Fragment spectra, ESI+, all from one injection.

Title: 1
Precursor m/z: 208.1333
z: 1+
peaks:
[79.054,20]
[95.049,57] C6H7O+
[96.081,419] C6H10N+
[101.060,999] C5H9O2+
[114.091,28]
[131.107,95] C7H15O2+
[149.060,75] C9H9O2+
[190.122,53] C12H16NO+
[191.106,59] C12H15O2+
[208.133,336] precursor
ID: The ion is C12H18NO2+. Confidence 1.00. RT = 341 s

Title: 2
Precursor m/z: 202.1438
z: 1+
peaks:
[79.054,106] C6H7+
[83.086,107] C6H11+
[97.101,335] C7H13+
[98.097,96] C6H12N+
[107.086,309] C8H11+
[111.081,95] C7H11O+
[125.096,475] C8H13O+
[135.081,231] C9H11O+
[142.123,142] C8H16NO+
[152.107,94] C9H14NO+
[153.091,218] C9H13O2+
[167.107,194] C10H15O2+
[170.118,999] C9H16NO2+
[185.117,121] C10H17O3+
ID: C10H20NO3+; most likely C10H19NO3 as [M+H]+. No structure assigned. Likely class: Fatty Acyls. Confidence 0.98. RT = 343 s.
Ranked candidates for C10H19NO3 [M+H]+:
- methyl 9-amino-9-oxononanoate, COC(=O)CCCCCCCC(N)=O, p=0.42
- 10-amino-10-oxodecanoic acid, NC(=O)CCCCCCCCC(=O)O, p=0.03
- 8-amino-3,6-dimethyl-8-oxooctanoic acid, CC(CCC(C)CC(=O)O)CC(N)=O, p=0.03
- other, p=0.52

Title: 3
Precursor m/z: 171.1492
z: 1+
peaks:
[81.070,25]
[83.086,123] C6H11+
[89.071,711] C3H9N2O+
[93.070,27]
[100.112,178] C6H14N+
[107.086,50] C8H11+
[111.080,42] C7H11O+
[113.107,15]
[125.096,42] C8H13O+
[142.147,48]
[143.049,15]
[153.091,37]
[171.149,999] precursor
ID: C9H19N2O+; most likely C9H18N2O as [M+H]+. No structure assigned. Confidence 0.97. RT = 345 s

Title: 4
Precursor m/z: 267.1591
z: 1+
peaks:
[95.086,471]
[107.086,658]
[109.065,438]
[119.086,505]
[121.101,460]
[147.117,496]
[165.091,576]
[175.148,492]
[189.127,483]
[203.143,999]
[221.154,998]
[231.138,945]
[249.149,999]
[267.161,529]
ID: No confident match or formula. RT = 350 s

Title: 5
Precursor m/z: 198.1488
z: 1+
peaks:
[79.054,160] C6H7+
[81.070,196] C6H9+
[93.070,307] C7H9+
[95.086,173] C7H11+
[97.065,251] C6H9O+
[100.076,154] C5H10NO+
[107.086,359] C8H11+
[111.117,142] C8H15+
[135.117,988] C10H15+
[152.143,854] C10H18N+
[153.127,420] C10H17O+
[170.154,201] C10H20NO+
[180.138,173] C11H18NO+
[198.149,999] precursor
ID: The ion is C11H20NO2+. Confidence 1.00. RT = 351 s

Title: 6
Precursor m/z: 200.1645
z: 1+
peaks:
[81.070,999] C6H9+
[85.065,477] C5H9O+
[91.054,93] C7H7+
[95.086,964] C7H11+
[99.080,91] C6H11O+
[105.070,122] C8H9+
[119.086,143] C9H11+
[121.101,128]
[123.117,147] C9H15+
[137.133,96] C10H17+
[147.117,550] C11H15+
[165.127,381] C11H17O+
[183.138,192] C11H19O2+
[200.164,94] precursor
ID: The ion is C11H22NO2+. Confidence 0.96. RT = 379 s

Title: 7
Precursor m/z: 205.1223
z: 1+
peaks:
[95.049,636] C6H7O+
[105.070,100] C8H9+
[109.065,247] C7H9O+
[119.086,110] C9H11+
[121.101,130]
[131.086,88] C10H11+
[133.101,84] C10H13+
[135.117,102] C10H15+
[145.101,371] C11H13+
[159.117,350] C12H15+
[163.112,999] C11H15O+
[177.128,105] C12H17O+
[187.112,272] C13H15O+
[205.122,925] precursor
ID: The ion is C13H17O2+. Confidence 1.00. RT = 382 s

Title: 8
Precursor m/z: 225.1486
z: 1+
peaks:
[83.086,600] C6H11+
[93.070,566] C7H9+
[107.086,862] C8H11+
[109.065,599] C7H9O+
[111.044,999] C6H7O2+
[119.086,535] C9H11+
[121.101,723]
[123.044,587] C7H7O2+
[123.080,648] C8H11O+
[149.096,659] C10H13O+
[149.133,548] C11H17+
[161.133,525] C12H17+
[189.128,587] C13H17O+
[207.138,829] C13H19O2+
ID: The ion is C13H21O3+. Confidence 1.00. RT = 390 s

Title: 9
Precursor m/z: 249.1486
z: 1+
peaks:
[93.070,396] C7H9+
[95.049,999] C6H7O+
[99.044,295] C5H7O2+
[107.086,358] C8H11+
[109.065,244] C7H9O+
[115.075,629] C6H11O2+
[133.101,340] C10H13+
[135.080,435] C9H11O+
[149.096,231] C10H13O+
[153.091,370] C9H13O2+
[171.117,241] C13H15+
[189.127,460] C13H17O+
[231.138,553] C15H19O2+
[249.148,922] precursor
ID: The ion is C15H21O3+. Confidence 1.00. RT = 392 s

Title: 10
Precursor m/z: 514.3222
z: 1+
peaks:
[81.070,97] C6H9+
[87.044,84] C4H7O2+
[89.060,537] C4H9O2+
[99.044,999] C5H7O2+
[99.080,246] C6H11O+
[117.055,70] C5H9O3+
[133.086,411] C6H13O3+
[143.107,72] C8H15O2+
[177.112,107] C8H17O4+
[187.133,41] C10H19O3+
[195.123,48] C8H19O5+
[231.159,37]
[303.180,87]
[497.296,139] C23H45O11+
ID: C23H48NO11+; most likely C23H44O11 as [M+NH4]+. No structure assigned. Confidence 0.96. RT = 395 s

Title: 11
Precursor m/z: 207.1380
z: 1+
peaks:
[97.101,154] C7H13+
[107.086,312] C8H11+
[109.065,194] C7H9O+
[121.101,181]
[123.117,174] C9H15+
[147.117,216] C11H15+
[149.096,470] C10H13O+
[161.096,274] C11H13O+
[161.133,131] C12H17+
[165.127,212] C11H17O+
[179.143,194] C12H19O+
[189.091,155]
[189.128,462] C13H17O+
[207.138,999] precursor
ID: The ion is C13H19O2+. Confidence 1.00. RT = 398 s

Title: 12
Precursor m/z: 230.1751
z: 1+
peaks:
[81.070,68] C6H9+
[83.086,91] C6H11+
[93.070,66] C7H9+
[97.065,37]
[107.085,58] C8H11+
[111.080,41] C7H11O+
[121.101,41]
[149.132,247] C11H17+
[159.117,40]
[166.159,302] C11H20N+
[167.143,104] C11H19O+
[184.169,84] C11H22NO+
[194.154,140] C12H20NO+
[212.164,999] C12H22NO2+
ID: C12H24NO3+; most likely C12H23NO3 as [M+H]+. No structure assigned. Likely class: Fatty Acyls. Confidence 0.98. RT = 400 s.
Ranked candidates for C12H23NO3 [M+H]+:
- 12-amino-12-oxododecanoic acid, NC(=O)CCCCCCCCCCC(=O)O (in silico), p=0.21
- other, p=0.79

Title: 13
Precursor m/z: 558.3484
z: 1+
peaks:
[81.070,96] C6H9+
[87.044,140] C4H7O2+
[89.060,714] C4H9O2+
[99.044,999] C5H7O2+
[99.080,232] C6H11O+
[117.055,45] C5H9O3+
[133.086,570] C6H13O3+
[143.107,71] C8H15O2+
[177.112,119] C8H17O4+
[187.133,55] C10H19O3+
[303.181,92] C15H27O6+
[347.207,73]
[391.234,51]
[541.322,113] C25H49O12+
ID: C25H52NO12+; most likely C25H48O12 as [M+NH4]+. No structure assigned. Confidence 0.99. RT = 401 s

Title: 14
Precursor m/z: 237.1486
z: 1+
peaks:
[107.086,418] C8H11+
[109.065,341] C7H9O+
[121.101,454]
[123.080,999] C8H11O+
[133.101,286] C10H13+
[147.117,359] C11H15+
[159.117,398] C12H15+
[165.128,305] C11H17O+
[177.127,311] C12H17O+
[191.143,307] C13H19O+
[192.146,683]
[219.138,588] C14H19O2+
[219.174,366]
[237.149,946] precursor
ID: The ion is C14H21O3+. Confidence 1.00. RT = 404 s

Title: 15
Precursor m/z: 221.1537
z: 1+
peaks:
[107.086,337] C8H11+
[119.086,235] C9H11+
[123.081,202] C8H11O+
[125.096,973] C8H13O+
[133.101,441] C10H13+
[159.117,196] C12H15+
[161.096,684] C11H13O+
[161.133,363] C12H17+
[163.112,260] C11H15O+
[175.112,212] C12H15O+
[179.143,207] C12H19O+
[203.107,273]
[203.143,769] C14H19O+
[221.154,999] precursor
ID: The ion is C14H21O2+. Confidence 1.00. RT = 405 s

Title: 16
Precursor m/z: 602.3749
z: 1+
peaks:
[81.070,86] C6H9+
[87.044,133] C4H7O2+
[89.060,723] C4H9O2+
[99.044,999] C5H7O2+
[99.081,216] C6H11O+
[117.055,74] C5H9O3+
[133.086,528] C6H13O3+
[143.107,54] C8H15O2+
[177.112,132] C8H17O4+
[187.133,39]
[303.180,70] C15H27O6+
[347.207,60]
[391.232,48]
[585.349,110] C27H53O13+
ID: C27H56NO13+; most likely C27H52O13 as [M+NH4]+. No structure assigned. Confidence 1.00. RT = 406 s

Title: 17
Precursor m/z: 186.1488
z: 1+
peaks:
[79.054,42] C6H7+
[81.070,999] C6H9+
[83.086,51] C6H11+
[85.065,308] C5H9O+
[91.054,114] C7H7+
[95.085,39]
[105.070,40] C8H9+
[107.085,71] C8H11+
[109.101,134] C8H13+
[123.117,358] C9H15+
[133.101,301] C10H13+
[151.112,192] C10H15O+
[169.122,173] C10H17O2+
[186.149,59] precursor
ID: The ion is C10H20NO2+. Confidence 1.00. RT = 409 s

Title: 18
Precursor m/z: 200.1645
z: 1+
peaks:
[79.054,70] C6H7+
[81.070,354] C6H9+
[91.054,315] C7H7+
[93.070,99] C7H9+
[105.070,181] C8H9+
[107.086,202] C8H11+
[109.101,323] C8H13+
[123.117,183] C9H15+
[133.101,532] C10H13+
[148.112,90] C10H14N+
[150.128,82] C10H16N+
[151.112,328] C10H15O+
[168.138,250] C10H18NO+
[200.164,999] precursor
ID: The ion is C11H22NO2+. Confidence 1.00. RT = 409 s

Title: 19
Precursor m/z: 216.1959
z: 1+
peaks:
[81.070,310] C6H9+
[83.086,458] C6H11+
[93.070,141] C7H9+
[95.086,214] C7H11+
[97.065,175] C6H9O+
[97.101,363] C7H13+
[107.086,304] C8H11+
[111.080,181] C7H11O+
[121.101,262]
[125.096,155]
[163.148,999] C12H19+
[181.159,525] C12H21O+
[198.185,251] C12H24NO+
[216.196,114] precursor
ID: The ion is C12H26NO2+. Confidence 1.00. RT = 410 s

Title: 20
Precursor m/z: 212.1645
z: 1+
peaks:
[79.054,252] C6H7+
[81.070,873] C6H9+
[83.086,179] C6H11+
[93.070,726] C7H9+
[95.086,261] C7H11+
[107.086,354] C8H11+
[121.101,242]
[133.101,230] C10H13+
[135.117,317] C10H15+
[149.133,999] C11H17+
[159.117,564] C12H15+
[177.127,298] C12H17O+
[195.138,324] C12H19O2+
[212.164,187] precursor
ID: The ion is C12H22NO2+. Confidence 1.00. RT = 413 s

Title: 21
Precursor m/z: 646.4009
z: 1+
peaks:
[81.070,87] C6H9+
[87.044,129] C4H7O2+
[89.060,773] C4H9O2+
[99.044,999] C5H7O2+
[99.080,184] C6H11O+
[133.086,579] C6H13O3+
[143.107,64] C8H15O2+
[177.112,151] C8H17O4+
[215.128,170] C11H19O4+
[259.154,33]
[303.181,48] C15H27O6+
[347.206,49] C17H31O7+
[391.232,54]
[629.375,70] C29H57O14+
ID: C29H60NO14+; most likely C29H56O14 as [M+NH4]+. No structure assigned. Likely class: Carboxylic acids and derivatives. Confidence 0.98. RT = 413 s.
Ranked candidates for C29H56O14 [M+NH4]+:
- C#CCOCCOCCOCCOCCOCCOCCOCCOCCOCCOCCOCCOCCOCCO, p=0.21
- other, p=0.79

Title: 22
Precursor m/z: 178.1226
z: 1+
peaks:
[81.070,304] C6H9+
[83.086,57] C6H11+
[91.054,29]
[95.049,38]
[95.086,96] C7H11+
[97.101,76] C7H13+
[100.076,32]
[105.034,999] C7H5O+
[119.049,52] C8H7O+
[125.096,34]
[137.133,34]
[146.060,21]
[178.123,966] precursor
ID: The ion is C11H16NO+. Confidence 1.00. RT = 414 s

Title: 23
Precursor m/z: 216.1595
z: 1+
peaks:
[86.097,884] C5H12N+
[128.107,626] C7H14NO+ (piece *CN(CCCC)C(C)=O)
[170.118,999] C9H16NO2+
[174.149,119] C9H20NO2+
[216.159,36] precursor
ID: C11H21NO3, seen as [M+H]+; assigned to Ethyl 3-(N-butylacetamido)propionate, CCCCN(CCC(=O)OCC)C(C)=O. Likely class: Carboxylic acids and derivatives. Confidence 0.96. RT = 422 s.
Ranked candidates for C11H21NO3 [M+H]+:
- Ethyl 3-(N-butylacetamido)propionate, CCCCN(CCC(=O)OCC)C(C)=O, p=0.96
- other, p=0.04

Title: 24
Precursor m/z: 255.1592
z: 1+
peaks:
[81.070,48] C6H9+
[83.049,100] C5H7O+
[109.101,47] C8H13+
[111.044,999] C6H7O2+
[119.086,98] C9H11+
[121.101,177]
[129.055,48] C6H9O3+
[133.101,50] C10H13+
[157.101,48] C12H13+
[159.117,137] C12H15+
[179.107,52] C11H15O2+
[183.117,44] C14H15+
[201.127,50] C14H17O+
[219.138,135] C14H19O2+
ID: C14H23O4+; most likely C14H22O4 as [M+H]+. No structure assigned. Confidence 0.98. RT = 425 s

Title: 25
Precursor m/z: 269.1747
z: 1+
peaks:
[95.086,295] C7H11+
[101.060,507] C5H9O2+
[105.070,342] C8H9+
[107.086,649] C8H11+
[123.117,396] C9H15+
[133.101,351] C10H13+
[147.117,327] C11H15+
[159.117,266] C12H15+
[173.133,408] C13H17+
[191.143,268] C13H19O+
[197.133,458] C15H17+
[215.143,521] C15H19O+
[233.154,999] C15H21O2+
[251.165,863] C15H23O3+
ID: The ion is C15H25O4+. Confidence 1.00. RT = 426 s

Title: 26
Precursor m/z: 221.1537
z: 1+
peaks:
[95.049,999] C6H7O+
[105.070,186] C8H9+
[119.086,230] C9H11+
[121.101,234]
[123.080,226] C8H11O+
[133.101,198] C10H13+
[145.101,200] C11H13+
[159.117,176] C12H15+
[161.096,198] C11H13O+
[161.133,325] C12H17+
[163.112,249] C11H15O+
[185.133,216] C14H17+
[203.143,484] C14H19O+
[221.154,785] precursor
ID: The ion is C14H21O2+. Confidence 1.00. RT = 438 s

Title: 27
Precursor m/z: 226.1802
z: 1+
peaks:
[81.070,312] C6H9+
[83.086,271] C6H11+
[93.070,129] C7H9+
[95.085,278] C7H11+
[97.101,188] C7H13+
[107.085,223] C8H11+
[121.101,210]
[163.148,394] C12H19+
[173.132,110] C13H17+
[180.175,806] C12H22N+
[181.159,134] C12H21O+
[198.185,121]
[208.169,176] C13H22NO+
[226.180,999] precursor
ID: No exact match. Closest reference: Brassylic acid, O=C(O)CCCCCCCCCCCC(=O)O ([M+H-H2O]+ 227.1642), shifted by -0.9840 (+HN -O). Ion formula C13H24NO2+. Likely change: O replaced by NH (such as acid to amide). Treat the relationship as a lead only. RT = 445 s

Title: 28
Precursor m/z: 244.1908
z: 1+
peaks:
[81.070,127] C6H9+
[83.086,104] C6H11+
[93.070,49] C7H9+
[95.085,109] C7H11+
[97.101,77] C7H13+
[107.085,89] C8H11+
[121.101,79]
[163.148,210] C12H19+
[173.132,60] C13H17+
[180.174,384] C12H22N+
[181.158,81] C12H21O+
[198.185,74] C12H24NO+
[208.169,197] C13H22NO+
[226.180,999] C13H24NO2+
ID: C13H26NO3+; most likely C13H25NO3 as [M+H]+. No structure assigned. Likely class: Fatty Acyls. Confidence 0.99. RT = 446 s.
Ranked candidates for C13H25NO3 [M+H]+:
- 13-amino-13-oxotridecanoic acid, NC(=O)CCCCCCCCCCCC(=O)O (in silico), p=0.21
- other, p=0.79

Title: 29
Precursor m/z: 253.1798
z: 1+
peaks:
[95.086,203] C7H11+
[105.070,203] C8H9+
[119.086,350] C9H11+
[121.101,229]
[133.101,345] C10H13+
[143.086,240]
[147.117,339] C11H15+
[157.101,384] C12H13+
[159.117,999] C12H15+
[161.096,243]
[173.133,856] C13H17+
[199.148,531] C15H19+
[217.159,572] C15H21O+
[235.169,395] C15H23O2+
ID: C15H25O3+; most likely C15H24O3 as [M+H]+. No structure assigned. Confidence 0.84. RT = 450 s

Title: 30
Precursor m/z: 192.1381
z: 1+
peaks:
[91.054,27]
[100.076,153] C5H10NO+ (piece *C(=O)N(CC)CC)
[119.049,728] C8H7O+ (piece *C(=O)c1cccc(C)c1)
[192.138,999] precursor
ID: C12H17NO, seen as [M+H]+; assigned to DEET, CCN(CC)C(=O)c1cccc(C)c1. Likely class: Benzene and substituted derivatives. Confidence 0.94. RT = 451 s.
Ranked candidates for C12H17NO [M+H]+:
- DEET, CCN(CC)C(=O)c1cccc(C)c1, p=0.94
- other, p=0.06

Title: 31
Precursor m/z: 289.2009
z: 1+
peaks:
[81.070,310] C6H9+
[85.065,247] C5H9O+
[93.070,122] C7H9+
[95.086,166] C7H11+
[97.065,124] C6H9O+
[99.080,287] C6H11O+
[109.101,316] C8H13+
[121.101,264]
[137.096,253] C9H13O+
[139.112,999] C9H15O+
[155.107,179] C9H15O2+
[157.122,927] C9H17O2+
[173.118,248] C9H17O3+
[271.191,321] C15H27O4+
ID: The ion is C15H29O5+. Confidence 0.98. RT = 461 s

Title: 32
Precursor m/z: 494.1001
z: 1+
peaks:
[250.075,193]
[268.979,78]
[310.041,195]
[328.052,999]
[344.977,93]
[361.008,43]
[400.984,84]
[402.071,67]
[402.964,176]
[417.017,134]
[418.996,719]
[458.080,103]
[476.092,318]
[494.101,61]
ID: Unassigned. RT = 462 s

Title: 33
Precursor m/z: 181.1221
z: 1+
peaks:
[81.070,23] C6H9+
[93.070,43] C7H9+
[95.049,28]
[95.086,60] C7H11+
[107.086,119] C8H11+
[121.101,79]
[123.080,40] C8H11O+
[125.060,17] C7H9O2+
[135.117,215] C10H15+
[139.075,40] C8H11O2+
[145.101,52] C11H13+
[149.096,20]
[163.112,177] C11H15O+
[181.122,999] precursor
ID: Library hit: Dihydroactinidiolide; C11H16O2; [M+H]+; CC1(C)CCCC2(C)OC(=O)C=C12. RT = 480 s

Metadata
Source given for the study: environmental samples
Instrument: Q Exactive
Study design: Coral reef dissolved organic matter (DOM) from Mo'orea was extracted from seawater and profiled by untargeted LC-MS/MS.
Method: Q Exactive LC-MS/MS, PPL extract
Material: seawater DOM (PPL extract)
Setting: coral reef, Mo'orea
Study: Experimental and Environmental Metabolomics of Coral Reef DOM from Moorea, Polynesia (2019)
